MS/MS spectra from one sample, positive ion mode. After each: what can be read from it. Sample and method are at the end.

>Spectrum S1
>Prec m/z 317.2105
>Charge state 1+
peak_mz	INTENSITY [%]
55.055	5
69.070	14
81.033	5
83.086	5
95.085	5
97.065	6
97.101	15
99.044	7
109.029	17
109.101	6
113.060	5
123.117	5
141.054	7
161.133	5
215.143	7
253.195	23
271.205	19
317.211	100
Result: Composition C20H29O3+; not identified further. Class: Prenol lipids. tR 349 s.
Peak assignments: 317.211: precursor; 271.205: C19H27O+; 253.195: C19H25+; 215.143: C15H19O+; 161.133: C12H17+; 141.054: C7H9O3+; 123.117: C9H15+; 113.060: C6H9O2+; 109.101: C8H13+; 109.029: C6H5O2+; 99.044: C5H7O2+; 97.101: C7H13+; 97.065: C6H9O+; 95.085: C7H11+; 83.086: C6H11+; 81.033: C5H5O+; 69.070: C5H9+; 55.055: C4H7+

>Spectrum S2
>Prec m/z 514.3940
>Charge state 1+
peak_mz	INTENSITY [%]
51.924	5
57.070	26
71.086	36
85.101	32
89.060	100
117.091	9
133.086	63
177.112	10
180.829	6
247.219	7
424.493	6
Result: Ion C25H56NO9+, likely [M+NH4]+ of C25H52O9; structure open. Class: Organooxygen compounds. tR 344 s.
Peak assignments: 177.112: C8H17O4+; 133.086: C6H13O3+; 117.091: C6H13O2+; 89.060: C4H9O2+; 85.101: C6H13+; 71.086: C5H11+; 57.070: C4H9+
Possible structures for C25H52O9 [M+NH4]+ (probability): CCCCCCCCCOCCOCCOCCOCCOCCOCCOCCOCCO (0.46); CC(C)CCCCCCOCCOCCOCCOCCOCCOCCOCCOCCO (in silico) (0.03); something else (0.51)

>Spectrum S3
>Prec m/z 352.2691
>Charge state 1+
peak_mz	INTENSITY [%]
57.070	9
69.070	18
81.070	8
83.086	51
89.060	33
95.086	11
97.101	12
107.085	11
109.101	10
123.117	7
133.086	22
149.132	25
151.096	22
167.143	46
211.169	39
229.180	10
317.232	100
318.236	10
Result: Ion C17H38NO6+, likely [M+NH4]+ of C17H34O6; structure open. Class: Fatty Acyls. tR 269 s.
Peak assignments: 317.232: C17H33O5+; 167.143: C11H19O+; 151.096: C6H15O4+; 149.132: C11H17+; 133.086: C6H13O3+; 123.117: C9H15+; 109.101: C8H13+; 107.085: C8H11+; 97.101: C7H13+; 95.086: C7H11+; 89.060: C4H9O2+; 83.086: C6H11+; 81.070: C6H9+; 69.070: C5H9+; 57.070: C4H9+
Possible structures for C17H34O6 [M+NH4]+ (probability): O=C(CCCCCCCCCCO)OCCOCCOCCO (in silico) (0.12); something else (0.88)

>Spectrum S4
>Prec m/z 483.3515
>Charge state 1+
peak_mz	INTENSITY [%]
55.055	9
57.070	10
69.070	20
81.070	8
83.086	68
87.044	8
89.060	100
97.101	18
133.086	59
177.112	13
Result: Composition C24H51O9+; not identified further. This ion alone may not settle the call. tR 265 s.
Peak assignments: 177.112: C8H17O4+; 133.086: C6H13O3+; 97.101: C7H13+; 89.060: C4H9O2+; 87.044: C4H7O2+; 83.086: C6H11+; 81.070: C6H9+; 69.070: C5H9+; 57.070: C4H9+; 55.055: C4H7+

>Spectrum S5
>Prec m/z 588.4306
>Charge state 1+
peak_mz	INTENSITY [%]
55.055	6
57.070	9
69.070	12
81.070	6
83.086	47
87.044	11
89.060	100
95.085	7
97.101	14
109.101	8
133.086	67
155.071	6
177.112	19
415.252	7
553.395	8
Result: Ion C28H62NO11+, likely [M+NH4]+ of C28H58O11; structure open. tR 269 s.
Peak assignments: 553.395: C28H57O10+; 415.252: C18H39O10+; 177.112: C8H17O4+; 155.071: C8H11O3+; 133.086: C6H13O3+; 109.101: C8H13+; 97.101: C7H13+; 95.085: C7H11+; 89.060: C4H9O2+; 87.044: C4H7O2+; 83.086: C6H11+; 81.070: C6H9+; 69.070: C5H9+; 57.070: C4H9+; 55.055: C4H7+
Possible structures for C28H58O11 [M+NH4]+ (probability): CCCCCCCCC(O)COCCOCCOCCOCCOCCOCCOCCOCCOCCO (0.25); OCCCCCCCCCCOCCOCCOCCOCCOCCOCCOCCOCCOCCO (in silico) (0.09); something else (0.66)

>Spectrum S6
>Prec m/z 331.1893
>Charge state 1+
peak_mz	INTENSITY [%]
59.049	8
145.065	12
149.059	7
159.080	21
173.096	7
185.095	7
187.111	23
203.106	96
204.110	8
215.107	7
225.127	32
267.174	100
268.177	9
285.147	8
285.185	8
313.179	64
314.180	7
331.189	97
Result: Composition C20H27O4+; not identified further. Class: Prenol lipids. tR 275 s.
Peak assignments: 331.189: precursor; 313.179: C20H25O3+; 285.185: C19H25O2+; 285.147: C18H21O3+; 267.174: C19H23O+; 225.127: C16H17O+; 215.107: C14H15O2+; 203.106: C13H15O2+; 187.111: C13H15O+; 185.095: C13H13O+; 173.096: C12H13O+; 159.080: C11H11O+; 149.059: C9H9O2+; 145.065: C10H9O+; 59.049: C3H7O+

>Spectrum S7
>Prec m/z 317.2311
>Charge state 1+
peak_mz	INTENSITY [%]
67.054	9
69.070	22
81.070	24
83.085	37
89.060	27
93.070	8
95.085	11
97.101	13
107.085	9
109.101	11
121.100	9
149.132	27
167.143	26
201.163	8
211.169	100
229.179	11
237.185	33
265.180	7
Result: Composition C17H33O5+; not identified further. Class: Fatty Acyls. tR 275 s.
Peak assignments: 265.180: C16H25O3+; 237.185: C15H25O2+; 229.179: C13H25O3+; 211.169: C13H23O2+; 201.163: C15H21+; 167.143: C11H19O+; 149.132: C11H17+; 121.100: C9H13+; 109.101: C8H13+; 107.085: C8H11+; 97.101: C7H13+; 95.085: C7H11+; 93.070: C7H9+; 83.085: C6H11+; 81.070: C6H9+; 69.070: C5H9+; 67.054: C5H7+

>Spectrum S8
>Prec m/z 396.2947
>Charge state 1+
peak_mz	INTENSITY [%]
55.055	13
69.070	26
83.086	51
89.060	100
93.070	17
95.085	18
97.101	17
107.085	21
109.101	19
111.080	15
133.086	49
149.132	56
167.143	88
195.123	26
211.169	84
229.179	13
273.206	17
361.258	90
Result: Ion C19H42NO7+, likely [M+NH4]+ of C19H38O7; structure open. tR 267 s.
Peak assignments: 361.258: C19H37O6+; 211.169: C13H23O2+; 195.123: C8H19O5+; 167.143: C11H19O+; 149.132: C11H17+; 133.086: C6H13O3+; 111.080: C7H11O+; 109.101: C8H13+; 107.085: C8H11+; 97.101: C7H13+; 95.085: C7H11+; 93.070: C7H9+; 89.060: C4H9O2+; 83.086: C6H11+; 69.070: C5H9+; 55.055: C4H7+
Possible structures for C19H38O7 [M+NH4]+ (probability): O=C(CCCCCCCCCCO)OCCOCCOCCOCCO (in silico) (0.12); something else (0.88)

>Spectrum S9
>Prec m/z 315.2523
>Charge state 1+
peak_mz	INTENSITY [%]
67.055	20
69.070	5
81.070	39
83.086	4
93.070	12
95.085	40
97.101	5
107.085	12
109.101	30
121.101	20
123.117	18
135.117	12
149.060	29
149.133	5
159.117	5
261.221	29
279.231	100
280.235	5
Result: Composition C18H35O4+; not identified further. tR 316 s.
Peak assignments: 279.231: C18H31O2+; 261.221: C18H29O+; 159.117: C12H15+; 149.133: C11H17+; 135.117: C10H15+; 123.117: C9H15+; 121.101: C9H13+; 109.101: C8H13+; 107.085: C8H11+; 97.101: C7H13+; 95.085: C7H11+; 93.070: C7H9+; 83.086: C6H11+; 81.070: C6H9+; 69.070: C5H9+; 67.055: C5H7+

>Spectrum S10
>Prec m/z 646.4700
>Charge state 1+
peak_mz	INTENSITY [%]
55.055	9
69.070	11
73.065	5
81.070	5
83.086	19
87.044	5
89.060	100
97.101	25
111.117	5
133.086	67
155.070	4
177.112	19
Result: Ion C31H68NO12+, likely [M+NH4]+ of C31H64O12; structure open. tR 292 s.
Peak assignments: 177.112: C8H17O4+; 155.070: C8H11O3+; 133.086: C6H13O3+; 111.117: C8H15+; 97.101: C7H13+; 89.060: C4H9O2+; 87.044: C4H7O2+; 83.086: C6H11+; 81.070: C6H9+; 73.065: C4H9O+; 69.070: C5H9+; 55.055: C4H7+
Possible structures for C31H64O12 [M+NH4]+ (probability): OCCCCCCCCCCCOCCOCCOCCOCCOCCOCCOCCOCCOCCOCCO (in silico) (0.04); CCCCCCCCCC(O)COCCOCCOCCOCCOCCOCCOCCOCCOCCOCCO (in silico) (0.04); CCCCCCCCCCC(O)OCCOCCOCCOCCOCCOCCOCCOCCOCCOCCO (in silico) (0.03); something else (0.89)

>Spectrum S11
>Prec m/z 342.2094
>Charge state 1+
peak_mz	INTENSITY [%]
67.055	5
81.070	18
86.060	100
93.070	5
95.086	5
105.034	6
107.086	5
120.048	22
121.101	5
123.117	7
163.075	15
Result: Ion C18H32NO3S+, likely [M+H]+ of C18H31NO3S; structure open. tR 346 s.
Peak assignments: 163.075: C10H11O2+; 123.117: C9H15+; 121.101: C9H13+; 120.048: C4H10NOS+; 107.086: C8H11+; 105.034: C7H5O+; 95.086: C7H11+; 93.070: C7H9+; 86.060: C4H8NO+; 81.070: C6H9+; 67.055: C5H7+

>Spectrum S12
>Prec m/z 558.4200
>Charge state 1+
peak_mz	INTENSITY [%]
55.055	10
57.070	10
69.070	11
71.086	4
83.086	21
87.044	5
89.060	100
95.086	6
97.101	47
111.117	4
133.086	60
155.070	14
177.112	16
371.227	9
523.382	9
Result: Ion C27H60NO10+, likely [M+NH4]+ of C27H56O10; structure open. Class: Organooxygen compounds. tR 283 s.
Peak assignments: 523.382: C27H55O9+; 371.227: C16H35O9+; 177.112: C8H17O4+; 155.070: C8H11O3+; 133.086: C6H13O3+; 111.117: C8H15+; 97.101: C7H13+; 95.086: C7H11+; 89.060: C4H9O2+; 87.044: C4H7O2+; 83.086: C6H11+; 71.086: C5H11+; 69.070: C5H9+; 57.070: C4H9+; 55.055: C4H7+
Possible structures for C27H56O10 [M+NH4]+ (probability): OCCCCCCCCCCCOCCOCCOCCOCCOCCOCCOCCOCCO (in silico) (0.09); CCCCCCCCCC(O)COCCOCCOCCOCCOCCOCCOCCOCCO (0.06); something else (0.85)

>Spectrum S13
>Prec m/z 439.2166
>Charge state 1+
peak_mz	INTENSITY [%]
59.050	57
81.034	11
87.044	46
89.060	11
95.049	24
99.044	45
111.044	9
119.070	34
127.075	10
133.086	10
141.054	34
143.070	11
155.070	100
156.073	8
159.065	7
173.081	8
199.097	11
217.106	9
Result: Best ion formula, uncertain: C19H35O11+. tR 300 s.
Peak assignments: 217.106: C10H17O5+; 199.097: C10H15O4+; 173.081: C8H13O4+; 159.065: C7H11O4+; 155.070: C8H11O3+; 143.070: C7H11O3+; 141.054: C7H9O3+; 133.086: C6H13O3+; 127.075: C7H11O2+; 119.070: C5H11O3+; 111.044: C6H7O2+; 99.044: C5H7O2+; 95.049: C6H7O+; 89.060: C4H9O2+; 87.044: C4H7O2+; 81.034: C5H5O+; 59.050: C3H7O+

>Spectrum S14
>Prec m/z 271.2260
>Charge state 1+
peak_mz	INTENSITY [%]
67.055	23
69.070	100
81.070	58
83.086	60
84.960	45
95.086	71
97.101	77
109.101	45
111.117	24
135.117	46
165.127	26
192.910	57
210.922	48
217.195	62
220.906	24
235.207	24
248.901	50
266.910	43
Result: Composition C16H31O3+; not identified further. tR 274 s.
Peak assignments: 235.207: C16H27O+; 217.195: C16H25+; 135.117: C10H15+; 111.117: C8H15+; 109.101: C8H13+; 97.101: C7H13+; 95.086: C7H11+; 83.086: C6H11+; 81.070: C6H9+; 69.070: C5H9+; 67.055: C5H7+

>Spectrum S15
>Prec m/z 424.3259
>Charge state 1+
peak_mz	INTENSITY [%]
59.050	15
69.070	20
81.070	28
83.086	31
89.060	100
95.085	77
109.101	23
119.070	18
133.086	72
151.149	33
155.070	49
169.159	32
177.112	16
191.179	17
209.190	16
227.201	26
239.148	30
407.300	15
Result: Ion C21H46NO7+, likely [M+NH4]+ of C21H42O7; structure open. tR 289 s.
Peak assignments: 407.300: C21H43O7+; 239.148: C10H23O6+; 227.201: C14H27O2+; 209.190: C14H25O+; 191.179: C14H23+; 177.112: C8H17O4+; 169.159: C11H21O+; 155.070: C8H11O3+; 151.149: C11H19+; 133.086: C6H13O3+; 119.070: C5H11O3+; 109.101: C8H13+; 95.085: C7H11+; 89.060: C4H9O2+; 83.086: C6H11+; 81.070: C6H9+; 69.070: C5H9+; 59.050: C3H7O+

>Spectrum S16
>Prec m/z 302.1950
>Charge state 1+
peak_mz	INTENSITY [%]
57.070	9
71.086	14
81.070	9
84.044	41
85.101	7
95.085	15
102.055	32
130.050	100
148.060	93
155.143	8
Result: Neutral formula C15H27NO5 ([M+H]+); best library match Glu-C10:0, SMILES CCCCCCCCCC(=O)NC(CCC(=O)O)C(=O)O. tR 288 s.
Peak assignments: 155.143: C10H19O+ from *C(=O)CCCCCCCCC; 148.060: C5H10NO4+ from *NC(CCC(=O)O)C(=O)O; 130.050: C5H8NO3+; 102.055: C4H8NO2+; 95.085: C7H11+; 85.101: C6H13+ from *CCCCCC; 84.044: C4H6NO+; 81.070: C6H9+; 71.086: C5H11+ from *CCCCC; 57.070: C4H9+ from *CCCC

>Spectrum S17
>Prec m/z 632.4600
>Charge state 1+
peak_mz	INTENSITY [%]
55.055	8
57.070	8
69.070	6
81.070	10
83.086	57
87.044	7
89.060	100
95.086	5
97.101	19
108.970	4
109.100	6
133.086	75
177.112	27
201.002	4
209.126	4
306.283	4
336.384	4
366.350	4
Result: Ion C30H66NO12+, likely [M+NH4]+ of C30H62O12; structure open. Class: Organooxygen compounds. tR 273 s.
Peak assignments: 201.002: C7H5O7+; 177.112: C8H17O4+; 133.086: C6H13O3+; 109.100: C8H13+; 97.101: C7H13+; 95.086: C7H11+; 89.060: C4H9O2+; 87.044: C4H7O2+; 83.086: C6H11+; 81.070: C6H9+; 69.070: C5H9+; 57.070: C4H9+; 55.055: C4H7+
Possible structures for C30H62O12 [M+NH4]+ (probability): OCCCCCCCCCCOCCOCCOCCOCCOCCOCCOCCOCCOCCOCCO (in silico) (0.09); CCCCCCCCC(O)COCCOCCOCCOCCOCCOCCOCCOCCOCCOCCO (in silico) (0.05); something else (0.86)

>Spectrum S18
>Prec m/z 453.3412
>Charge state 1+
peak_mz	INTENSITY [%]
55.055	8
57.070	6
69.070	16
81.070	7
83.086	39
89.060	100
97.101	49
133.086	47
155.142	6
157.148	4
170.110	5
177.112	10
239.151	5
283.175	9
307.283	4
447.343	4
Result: Ion C23H49O8+, likely [M+H]+ of C23H48O8; structure open. tR 279 s.
Peak assignments: 283.175: C12H27O7+; 177.112: C8H17O4+; 155.142: C10H19O+; 133.086: C6H13O3+; 97.101: C7H13+; 89.060: C4H9O2+; 83.086: C6H11+; 81.070: C6H9+; 69.070: C5H9+; 57.070: C4H9+; 55.055: C4H7+
Possible structures for C23H48O8 [M+H]+ (probability): OCCCCCCCCCCCOCCOCCOCCOCCOCCOCCO (in silico) (0.11); CCCCCCCCCC(O)COCCOCCOCCOCCOCCOCCO (0.05); something else (0.84)

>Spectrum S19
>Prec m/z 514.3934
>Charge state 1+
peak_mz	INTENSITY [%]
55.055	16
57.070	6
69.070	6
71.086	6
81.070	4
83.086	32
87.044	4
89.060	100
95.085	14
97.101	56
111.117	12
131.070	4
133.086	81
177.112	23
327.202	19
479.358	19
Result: Ion C25H56NO9+, likely [M+NH4]+ of C25H52O9; structure open. tR 277 s.
Peak assignments: 479.358: C25H51O8+; 327.202: C14H31O8+; 177.112: C8H17O4+; 133.086: C6H13O3+; 131.070: C6H11O3+; 111.117: C8H15+; 97.101: C7H13+; 95.085: C7H11+; 89.060: C4H9O2+; 87.044: C4H7O2+; 83.086: C6H11+; 81.070: C6H9+; 71.086: C5H11+; 69.070: C5H9+; 57.070: C4H9+; 55.055: C4H7+
Possible structures for C25H52O9 [M+NH4]+ (probability): CCCCCCCCCC(O)COCCOCCOCCOCCOCCOCCOCCO (0.19); OCCCCCCCCCCCOCCOCCOCCOCCOCCOCCOCCO (in silico) (0.15); something else (0.66)

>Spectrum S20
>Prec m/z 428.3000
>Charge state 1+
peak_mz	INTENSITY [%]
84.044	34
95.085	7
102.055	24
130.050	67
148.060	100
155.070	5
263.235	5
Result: Ion C23H42NO6+, likely [M+H]+ of C23H41NO6; structure open. Class: Carboxylic acids and derivatives. tR 334 s.
Peak assignments: 155.070: C8H11O3+; 148.060: C5H10NO4+; 130.050: C5H8NO3+; 102.055: C4H8NO2+; 95.085: C7H11+; 84.044: C4H6NO+

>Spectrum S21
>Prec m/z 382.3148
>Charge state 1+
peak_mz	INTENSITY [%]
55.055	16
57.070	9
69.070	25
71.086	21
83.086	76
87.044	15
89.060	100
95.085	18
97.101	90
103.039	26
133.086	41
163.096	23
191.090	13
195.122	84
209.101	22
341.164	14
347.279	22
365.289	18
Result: Ion C19H44NO6+, likely [M+NH4]+ of C19H40O6; structure open. tR 267 s.
Peak assignments: 365.289: C19H41O6+; 347.279: C19H39O5+; 209.101: C8H17O6+; 195.122: C8H19O5+; 191.090: C8H15O5+; 163.096: C7H15O4+; 133.086: C6H13O3+; 103.039: C4H7O3+; 97.101: C7H13+; 95.085: C7H11+; 89.060: C4H9O2+; 87.044: C4H7O2+; 83.086: C6H11+; 71.086: C5H11+; 69.070: C5H9+; 57.070: C4H9+; 55.055: C4H7+
Possible structures for C19H40O6 [M+NH4]+ (probability): CCCCCCCCCC(O)COCCOCCOCCOCCO (0.13); something else (0.87)

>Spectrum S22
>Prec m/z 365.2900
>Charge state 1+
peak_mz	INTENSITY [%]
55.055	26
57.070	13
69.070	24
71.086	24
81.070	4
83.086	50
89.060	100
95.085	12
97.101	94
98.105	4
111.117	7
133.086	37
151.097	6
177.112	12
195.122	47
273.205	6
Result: Ion C19H41O6+, likely [M+H]+ of C19H40O6; structure open. tR 272 s.
Peak assignments: 195.122: C8H19O5+; 177.112: C8H17O4+; 151.097: C6H15O4+; 133.086: C6H13O3+; 111.117: C8H15+; 97.101: C7H13+; 95.085: C7H11+; 89.060: C4H9O2+; 83.086: C6H11+; 81.070: C6H9+; 71.086: C5H11+; 69.070: C5H9+; 57.070: C4H9+; 55.055: C4H7+
Possible structures for C19H40O6 [M+H]+ (probability): CCCCCCCCCC(O)COCCOCCOCCOCCO (0.16); OCCCCCCCCCCCOCCOCCOCCOCCO (in silico) (0.04); something else (0.80)

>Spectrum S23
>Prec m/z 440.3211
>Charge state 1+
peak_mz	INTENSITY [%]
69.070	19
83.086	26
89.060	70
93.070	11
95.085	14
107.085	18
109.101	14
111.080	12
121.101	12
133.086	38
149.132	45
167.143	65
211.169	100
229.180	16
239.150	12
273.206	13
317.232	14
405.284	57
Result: Ion C21H46NO8+, likely [M+NH4]+ of C21H42O8; structure open. tR 271 s.
Peak assignments: 405.284: C21H41O7+; 239.150: C10H23O6+; 229.180: C13H25O3+; 211.169: C13H23O2+; 167.143: C11H19O+; 149.132: C11H17+; 133.086: C6H13O3+; 121.101: C9H13+; 111.080: C7H11O+; 109.101: C8H13+; 107.085: C8H11+; 95.085: C7H11+; 93.070: C7H9+; 89.060: C4H9O2+; 83.086: C6H11+; 69.070: C5H9+

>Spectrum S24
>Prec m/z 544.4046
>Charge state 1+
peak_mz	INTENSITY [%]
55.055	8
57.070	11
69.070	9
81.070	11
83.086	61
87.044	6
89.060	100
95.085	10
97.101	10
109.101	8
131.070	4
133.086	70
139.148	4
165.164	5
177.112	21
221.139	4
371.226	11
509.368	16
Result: Ion C26H58NO10+, likely [M+NH4]+ of C26H54O10; structure open. tR 261 s.
Peak assignments: 509.368: C26H53O9+; 371.226: C16H35O9+; 221.139: C10H21O5+; 177.112: C8H17O4+; 165.164: C12H21+; 139.148: C10H19+; 133.086: C6H13O3+; 131.070: C6H11O3+; 109.101: C8H13+; 97.101: C7H13+; 95.085: C7H11+; 89.060: C4H9O2+; 87.044: C4H7O2+; 83.086: C6H11+; 81.070: C6H9+; 69.070: C5H9+; 57.070: C4H9+; 55.055: C4H7+
Possible structures for C26H54O10 [M+NH4]+ (probability): CCCCCCCCC(O)COCCOCCOCCOCCOCCOCCOCCOCCO (0.34); OCCCCCCCCCCOCCOCCOCCOCCOCCOCCOCCOCCO (in silico) (0.05); something else (0.61)

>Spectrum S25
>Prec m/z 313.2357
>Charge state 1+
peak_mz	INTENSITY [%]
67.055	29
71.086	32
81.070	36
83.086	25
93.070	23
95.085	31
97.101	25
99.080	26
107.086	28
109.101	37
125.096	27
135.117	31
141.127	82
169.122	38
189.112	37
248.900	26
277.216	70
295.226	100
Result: Composition C18H33O4+; not identified further. tR 284 s.
Peak assignments: 295.226: C18H31O3+; 277.216: C18H29O2+; 189.112: C9H17O4+; 169.122: C10H17O2+; 141.127: C9H17O+; 135.117: C10H15+; 125.096: C8H13O+; 109.101: C8H13+; 107.086: C8H11+; 99.080: C6H11O+; 97.101: C7H13+; 95.085: C7H11+; 93.070: C7H9+; 83.086: C6H11+; 81.070: C6H9+; 71.086: C5H11+; 67.055: C5H7+

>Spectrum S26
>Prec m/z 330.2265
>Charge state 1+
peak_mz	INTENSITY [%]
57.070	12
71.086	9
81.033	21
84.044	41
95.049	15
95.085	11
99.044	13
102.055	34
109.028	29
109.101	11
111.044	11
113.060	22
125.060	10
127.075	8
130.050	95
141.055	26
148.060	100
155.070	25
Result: Level 2: glutamate dodecanoic acid | C17H31NO5 | [M+H]+ | C(CCC(=O)O)(NC(=O)CCCCCCCCCCC)C(=O)O Chain, branch and double-bond positions are not determined. tR 332 s.
Peak assignments: 155.070: C8H11O3+; 148.060: C5H10NO4+; 141.055: C7H9O3+; 130.050: C5H8NO3+; 127.075: C7H11O2+; 125.060: C7H9O2+; 113.060: C6H9O2+; 111.044: C6H7O2+; 109.101: C8H13+; 109.028: C6H5O2+; 102.055: C4H8NO2+; 99.044: C5H7O2+; 95.085: C7H11+; 95.049: C6H7O+; 84.044: C4H6NO+; 81.033: C5H5O+; 71.086: C5H11+; 57.070: C4H9+

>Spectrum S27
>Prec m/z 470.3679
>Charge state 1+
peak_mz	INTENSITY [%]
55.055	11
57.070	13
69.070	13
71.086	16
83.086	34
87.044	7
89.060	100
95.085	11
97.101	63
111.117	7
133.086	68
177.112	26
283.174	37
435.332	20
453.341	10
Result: Ion C23H52NO8+, likely [M+NH4]+ of C23H48O8; structure open. tR 274 s.
Peak assignments: 453.341: C23H49O8+; 435.332: C23H47O7+; 283.174: C12H27O7+; 177.112: C8H17O4+; 133.086: C6H13O3+; 111.117: C8H15+; 97.101: C7H13+; 95.085: C7H11+; 89.060: C4H9O2+; 87.044: C4H7O2+; 83.086: C6H11+; 71.086: C5H11+; 69.070: C5H9+; 57.070: C4H9+; 55.055: C4H7+
Possible structures for C23H48O8 [M+NH4]+ (probability): CCCCCCCCCC(O)COCCOCCOCCOCCOCCOCCO (0.26); OCCCCCCCCCCCOCCOCCOCCOCCOCCOCCO (in silico) (0.09); something else (0.65)

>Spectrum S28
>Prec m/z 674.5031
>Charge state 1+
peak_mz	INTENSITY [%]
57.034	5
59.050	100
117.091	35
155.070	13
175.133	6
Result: PPG (11), CC(O)COC(C)COC(C)COC(C)COC(C)COC(C)COC(C)COC(C)COC(C)COC(C)COC(C)CO; C33H68O12, [M+NH4]+. No standard was run. Class: Organooxygen compounds. tR 328 s.
Peak assignments: 175.133: C9H19O3+; 155.070: C8H11O3+; 117.091: C6H13O2+; 59.050: C3H7O+; 57.034: C3H5O+
Possible structures for C33H68O12 [M+NH4]+ (probability): PPG (11), CC(O)COC(C)COC(C)COC(C)COC(C)COC(C)COC(C)COC(C)COC(C)COC(C)COC(C)CO (0.91); something else (0.09)

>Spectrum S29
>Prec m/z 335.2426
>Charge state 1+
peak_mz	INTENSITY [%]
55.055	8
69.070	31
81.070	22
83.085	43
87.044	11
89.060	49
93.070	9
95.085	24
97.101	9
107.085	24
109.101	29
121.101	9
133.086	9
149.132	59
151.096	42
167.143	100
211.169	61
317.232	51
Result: Composition C17H35O6+; not identified further. This ion alone may not settle the call. tR 267 s.
Peak assignments: 317.232: C17H33O5+; 167.143: C11H19O+; 151.096: C6H15O4+; 149.132: C11H17+; 133.086: C6H13O3+; 121.101: C9H13+; 109.101: C8H13+; 107.085: C8H11+; 97.101: C7H13+; 95.085: C7H11+; 93.070: C7H9+; 89.060: C4H9O2+; 87.044: C4H7O2+; 83.085: C6H11+; 81.070: C6H9+; 69.070: C5H9+; 55.055: C4H7+

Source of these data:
Species: Homo sapiens
Instrument: Q Exactive
Preparation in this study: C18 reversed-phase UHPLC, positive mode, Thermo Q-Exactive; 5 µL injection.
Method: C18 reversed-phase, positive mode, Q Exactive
Time: 19:00
Project: SEED - - part 1 Jan 2018
